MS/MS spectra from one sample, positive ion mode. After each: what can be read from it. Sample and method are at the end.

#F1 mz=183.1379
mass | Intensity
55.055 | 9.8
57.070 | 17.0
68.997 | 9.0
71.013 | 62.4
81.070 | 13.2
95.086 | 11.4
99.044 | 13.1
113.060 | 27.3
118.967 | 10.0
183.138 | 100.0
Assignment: Ion C11H19O2+, likely [M+H]+ of C11H18O2; structure open. tR 6.9 min.
Assigned peaks: 183.138 precursor; 113.060 C6H9O2+; 99.044 C5H7O2+; 95.086 C7H11+; 81.070 C6H9+; 71.013 C3H3O2+; 68.997 C3HO2+; 57.070 C4H9+; 55.055 C4H7+
Structure candidates for C11H18O2 [M+H]+, most likely first: 2-hexyl-2,3-dihydropyran-4-one, CCCCCCC1CC(=O)C=CO1 (0.18); 4-hexyl-3-hydroxycyclopent-2-en-1-one, CCCCCCC1CC(=O)C=C1O (0.04); 3-methyl-2-pentyl-2,3-dihydropyran-4-one, CCCCCC1OC=CC(=O)C1C (0.04); 2-methyl-2-pentyl-3H-pyran-4-one, CCCCCC1(C)CC(=O)C=CO1 (0.04); other (0.70)

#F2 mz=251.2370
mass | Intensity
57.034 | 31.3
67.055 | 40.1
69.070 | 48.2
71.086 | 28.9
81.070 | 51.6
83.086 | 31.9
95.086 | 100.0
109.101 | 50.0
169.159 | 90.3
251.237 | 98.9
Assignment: Composition C17H31O+; not identified further. Likely class: Organooxygen compounds. tR 6.9 min.
Assigned peaks: 251.237 precursor; 169.159 C11H21O+; 109.101 C8H13+; 95.086 C7H11+; 83.086 C6H11+; 81.070 C6H9+; 71.086 C5H11+; 69.070 C5H9+; 67.055 C5H7+; 57.034 C3H5O+

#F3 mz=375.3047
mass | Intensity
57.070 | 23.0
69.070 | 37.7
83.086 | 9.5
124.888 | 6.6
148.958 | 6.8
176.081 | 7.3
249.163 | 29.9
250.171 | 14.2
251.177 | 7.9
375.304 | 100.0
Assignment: Composition C28H39+; not identified further. Another ion of the same compound would help confirm this. tR 6.9 min.
Assigned peaks: 375.304 precursor; 250.171 C19H22+•; 83.086 C6H11+; 69.070 C5H9+; 57.070 C4H9+

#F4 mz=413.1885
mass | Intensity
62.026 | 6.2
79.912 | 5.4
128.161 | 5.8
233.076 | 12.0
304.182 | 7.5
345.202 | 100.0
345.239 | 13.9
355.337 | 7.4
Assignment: Not annotated. tR 6.9 min.

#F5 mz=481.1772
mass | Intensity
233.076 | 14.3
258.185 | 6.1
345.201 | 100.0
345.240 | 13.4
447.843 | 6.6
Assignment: Unknown. tR 7.0 min.

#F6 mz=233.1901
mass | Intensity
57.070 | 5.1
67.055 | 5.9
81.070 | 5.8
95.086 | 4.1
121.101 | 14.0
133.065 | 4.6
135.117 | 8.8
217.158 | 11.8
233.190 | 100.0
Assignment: Composition C16H25O+; not identified further. tR 7.0 min.
Assigned peaks: 233.190 precursor; 217.158 C15H21O+; 135.117 C10H15+; 133.065 C9H9O+; 121.101 C9H13+; 95.086 C7H11+; 81.070 C6H9+; 67.055 C5H7+; 57.070 C4H9+

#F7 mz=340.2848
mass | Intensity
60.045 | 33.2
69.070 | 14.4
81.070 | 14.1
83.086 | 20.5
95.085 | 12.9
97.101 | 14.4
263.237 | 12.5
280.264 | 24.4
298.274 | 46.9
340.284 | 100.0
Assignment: Ion C20H38NO3+, likely [M+H]+ of C20H37NO3; structure open. tR 7.2 min.
Assigned peaks: 340.284 precursor; 298.274 C18H36NO2+; 280.264 C18H34NO+; 263.237 C18H31O+; 97.101 C7H13+; 95.085 C7H11+; 83.086 C6H11+; 81.070 C6H9+; 69.070 C5H9+; 60.045 C2H6NO+

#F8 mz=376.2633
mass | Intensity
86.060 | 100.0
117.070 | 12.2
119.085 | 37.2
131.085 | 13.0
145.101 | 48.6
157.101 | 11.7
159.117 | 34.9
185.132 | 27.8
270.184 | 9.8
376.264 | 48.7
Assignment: Tentative composition C26H34NO+. tR 7.3 min.
Assigned peaks: 376.264 precursor; 185.132 C14H17+; 159.117 C12H15+; 157.101 C12H13+; 145.101 C11H13+; 131.085 C10H11+; 119.085 C9H11+; 117.070 C9H9+; 86.060 C4H8NO+

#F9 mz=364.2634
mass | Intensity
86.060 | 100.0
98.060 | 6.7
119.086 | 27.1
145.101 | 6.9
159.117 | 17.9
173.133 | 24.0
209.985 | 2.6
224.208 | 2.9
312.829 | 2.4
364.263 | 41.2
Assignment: Composition C25H34NO+; not identified further. tR 7.4 min.
Assigned peaks: 364.263 precursor; 173.133 C13H17+; 159.117 C12H15+; 145.101 C11H13+; 119.086 C9H11+; 98.060 C5H8NO+; 86.060 C4H8NO+

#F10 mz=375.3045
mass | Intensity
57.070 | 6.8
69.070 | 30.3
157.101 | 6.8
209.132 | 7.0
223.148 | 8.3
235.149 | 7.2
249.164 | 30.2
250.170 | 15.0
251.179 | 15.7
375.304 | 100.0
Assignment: Composition C28H39+; not identified further. tR 7.4 min.
Assigned peaks: 375.304 precursor; 251.179 C19H23+; 249.164 C19H21+; 235.149 C18H19+; 223.148 C17H19+; 209.132 C16H17+; 157.101 C12H13+; 69.070 C5H9+; 57.070 C4H9+

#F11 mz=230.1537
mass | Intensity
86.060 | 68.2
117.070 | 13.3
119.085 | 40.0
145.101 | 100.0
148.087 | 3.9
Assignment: Composition C15H20NO+; not identified further. tR 7.4 min.
Assigned peaks: 145.101 C11H13+; 119.085 C9H11+; 117.070 C9H9+; 86.060 C4H8NO+

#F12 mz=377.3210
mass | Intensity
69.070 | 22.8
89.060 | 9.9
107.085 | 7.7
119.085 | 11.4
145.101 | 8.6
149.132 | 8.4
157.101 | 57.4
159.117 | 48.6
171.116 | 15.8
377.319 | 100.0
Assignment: Composition C28H41+; not identified further. tR 7.6 min.
Assigned peaks: 377.319 precursor; 171.116 C13H15+; 159.117 C12H15+; 157.101 C12H13+; 149.132 C11H17+; 145.101 C11H13+; 119.085 C9H11+; 107.085 C8H11+; 69.070 C5H9+
Structure candidates for C28H44O2 [M+H-2H2O]+, most likely first: CC1=C(C=CC2=CCCC3(C)C2CCC3C(C)C=CC(C)C(C)C)CC(O)CC1O (0.06); CC(C)C(C)C=CC(C)C1CCC2C3=C(CCC21C)C1(C)CCC(O)CC1(O)C=C3 (in silico) (0.05); other (0.89)

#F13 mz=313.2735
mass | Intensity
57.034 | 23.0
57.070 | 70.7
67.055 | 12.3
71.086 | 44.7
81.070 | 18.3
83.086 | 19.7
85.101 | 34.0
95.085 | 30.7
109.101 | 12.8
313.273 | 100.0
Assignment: Lipid MG 16:0 (C19H38O4, [M+H-H2O]+); chains and positions are not fixed. tR 7.8 min.
Assigned peaks: 313.273 precursor; 109.101 C8H13+; 95.085 C7H11+; 85.101 C6H13+; 83.086 C6H11+; 81.070 C6H9+; 71.086 C5H11+; 67.055 C5H7+; 57.070 C4H9+; 57.034 C3H5O+

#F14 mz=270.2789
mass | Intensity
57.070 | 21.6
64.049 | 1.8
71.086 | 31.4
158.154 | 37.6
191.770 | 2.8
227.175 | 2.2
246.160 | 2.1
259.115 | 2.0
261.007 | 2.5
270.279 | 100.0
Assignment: Ion C17H36NO+, likely [M+H]+ of C17H35NO; structure open. tR 7.9 min.
Assigned peaks: 270.279 precursor; 158.154 C9H20NO+; 71.086 C5H11+; 57.070 C4H9+
Structure candidates for C17H35NO [M+H]+, most likely first: N,N-bis(2-ethylhexyl)formamide, CCCCC(CC)CN(C=O)CC(CC)CCCC (0.28); N,N-dioctylformamide, CCCCCCCCN(C=O)CCCCCCCC (0.06); N-octylnonanamide, CCCCCCCCNC(=O)CCCCCCCC (0.04); other (0.62)

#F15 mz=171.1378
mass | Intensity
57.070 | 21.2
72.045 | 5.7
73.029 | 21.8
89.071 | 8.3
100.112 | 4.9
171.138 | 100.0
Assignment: Composition C10H19O2+; not identified further. tR 8.0 min.
Assigned peaks: 171.138 precursor; 73.029 C3H5O2+; 57.070 C4H9+
Structure candidates for C10H18O2 [M+H]+, most likely first: heptyl prop-2-enoate, C=CC(=O)OCCCCCCC (0.26); other (0.74)

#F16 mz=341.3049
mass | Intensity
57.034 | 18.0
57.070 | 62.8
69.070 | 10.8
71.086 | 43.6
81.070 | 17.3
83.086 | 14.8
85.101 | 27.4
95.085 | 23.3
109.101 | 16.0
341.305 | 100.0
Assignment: Composition C21H41O3+; not identified further. Likely class: Glycerolipids. tR 8.5 min.
Assigned peaks: 341.305 precursor; 109.101 C8H13+; 95.085 C7H11+; 85.101 C6H13+; 83.086 C6H11+; 81.070 C6H9+; 71.086 C5H11+; 69.070 C5H9+; 57.070 C4H9+; 57.034 C3H5O+

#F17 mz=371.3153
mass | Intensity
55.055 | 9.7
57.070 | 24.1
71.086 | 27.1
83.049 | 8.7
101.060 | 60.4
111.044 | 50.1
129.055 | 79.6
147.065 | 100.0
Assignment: [M+H]+, C22H42O4, C(C)CCC(CC)COC(=O)CCCCC(=O)OCC(CC)CCCC, Di(2-ethylhexyl) adipate [level 2]. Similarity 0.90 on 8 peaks. tR 9.1 min.
Assigned peaks: 147.065 C6H11O4+; 129.055 C6H9O3+; 111.044 C6H7O2+; 101.060 C5H9O2+; 83.049 C5H7O+; 71.086 C5H11+; 57.070 C4H9+; 55.055 C4H7+

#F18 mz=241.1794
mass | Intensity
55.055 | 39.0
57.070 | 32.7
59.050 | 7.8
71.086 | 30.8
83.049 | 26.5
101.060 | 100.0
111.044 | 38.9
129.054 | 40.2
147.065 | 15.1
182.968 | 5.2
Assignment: Composition C14H25O3+; not identified further. tR 9.1 min.
Assigned peaks: 129.054 C6H9O3+; 111.044 C6H7O2+; 101.060 C5H9O2+; 83.049 C5H7O+; 71.086 C5H11+; 59.050 C3H7O+; 57.070 C4H9+; 55.055 C4H7+
Structure candidates for C14H26O4 [M+H-H2O]+, most likely first: Mono(2-ethylhexyl) adipate, CCCCC(CC)COC(=O)CCCCC(=O)O (0.10); other (0.90)

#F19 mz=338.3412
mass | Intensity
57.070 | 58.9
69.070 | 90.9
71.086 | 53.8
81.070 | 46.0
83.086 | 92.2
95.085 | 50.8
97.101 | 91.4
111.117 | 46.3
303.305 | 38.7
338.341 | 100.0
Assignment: [M+H]+ of FA 22:1 amide, C22H43NO; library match, given at the level the spectrum supports. tR 9.1 min.
Assigned peaks: 338.341 precursor; 303.305 C22H39+; 111.117 C8H15+; 97.101 C7H13+; 95.085 C7H11+; 83.086 C6H11+; 81.070 C6H9+; 71.086 C5H11+; 69.070 C5H9+; 57.070 C4H9+

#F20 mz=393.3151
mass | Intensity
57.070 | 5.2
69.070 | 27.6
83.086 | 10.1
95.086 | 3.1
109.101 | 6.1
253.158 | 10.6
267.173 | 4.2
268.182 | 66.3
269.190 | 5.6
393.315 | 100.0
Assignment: Composition C28H41O+; not identified further. tR 9.7 min.
Assigned peaks: 393.315 precursor; 269.190 C19H25O+; 268.182 C19H24O+•; 253.158 C18H21O+; 109.101 C8H13+; 95.086 C7H11+; 83.086 C6H11+; 69.070 C5H9+; 57.070 C4H9+

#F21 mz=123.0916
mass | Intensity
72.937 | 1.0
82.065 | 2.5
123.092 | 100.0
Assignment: Composition C7H11N2+; not identified further. tR 11.8 min.
Assigned peaks: 123.092 precursor; 82.065 C5H8N+

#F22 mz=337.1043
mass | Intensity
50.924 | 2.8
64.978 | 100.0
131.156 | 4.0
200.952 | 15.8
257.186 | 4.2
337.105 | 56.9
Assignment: Unassigned. tR 11.8 min.

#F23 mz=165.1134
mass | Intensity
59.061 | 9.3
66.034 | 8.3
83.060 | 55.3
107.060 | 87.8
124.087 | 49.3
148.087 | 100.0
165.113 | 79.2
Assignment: Composition C8H13N4+; not identified further. tR 11.8 min.
Assigned peaks: 165.113 precursor; 148.087 C8H10N3+; 124.087 C6H10N3+; 107.060 C6H7N2+; 83.060 C4H7N2+; 66.034 C4H4N+; 59.061 C2H7N2+

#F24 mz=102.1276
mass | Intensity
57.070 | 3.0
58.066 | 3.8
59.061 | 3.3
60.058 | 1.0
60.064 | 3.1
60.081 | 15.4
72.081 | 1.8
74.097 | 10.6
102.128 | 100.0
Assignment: Composition C6H16N+; not identified further. tR 11.8 min.
Assigned peaks: 102.128 precursor; 74.097 C4H12N+; 72.081 C4H10N+; 60.081 C3H10N+; 58.066 C3H8N+; 57.070 C4H9+

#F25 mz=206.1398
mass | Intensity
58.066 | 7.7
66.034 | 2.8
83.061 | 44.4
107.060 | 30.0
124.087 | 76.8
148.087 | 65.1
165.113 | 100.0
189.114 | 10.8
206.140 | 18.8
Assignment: Composition C10H16N5+; not identified further. tR 11.8 min.
Assigned peaks: 206.140 precursor; 189.114 C10H13N4+; 165.113 C8H13N4+; 148.087 C8H10N3+; 124.087 C6H10N3+; 107.060 C6H7N2+; 83.061 C4H7N2+; 58.066 C3H8N+

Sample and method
Source given for the study: environmental samples
MS platform: Q Exactive
Preparation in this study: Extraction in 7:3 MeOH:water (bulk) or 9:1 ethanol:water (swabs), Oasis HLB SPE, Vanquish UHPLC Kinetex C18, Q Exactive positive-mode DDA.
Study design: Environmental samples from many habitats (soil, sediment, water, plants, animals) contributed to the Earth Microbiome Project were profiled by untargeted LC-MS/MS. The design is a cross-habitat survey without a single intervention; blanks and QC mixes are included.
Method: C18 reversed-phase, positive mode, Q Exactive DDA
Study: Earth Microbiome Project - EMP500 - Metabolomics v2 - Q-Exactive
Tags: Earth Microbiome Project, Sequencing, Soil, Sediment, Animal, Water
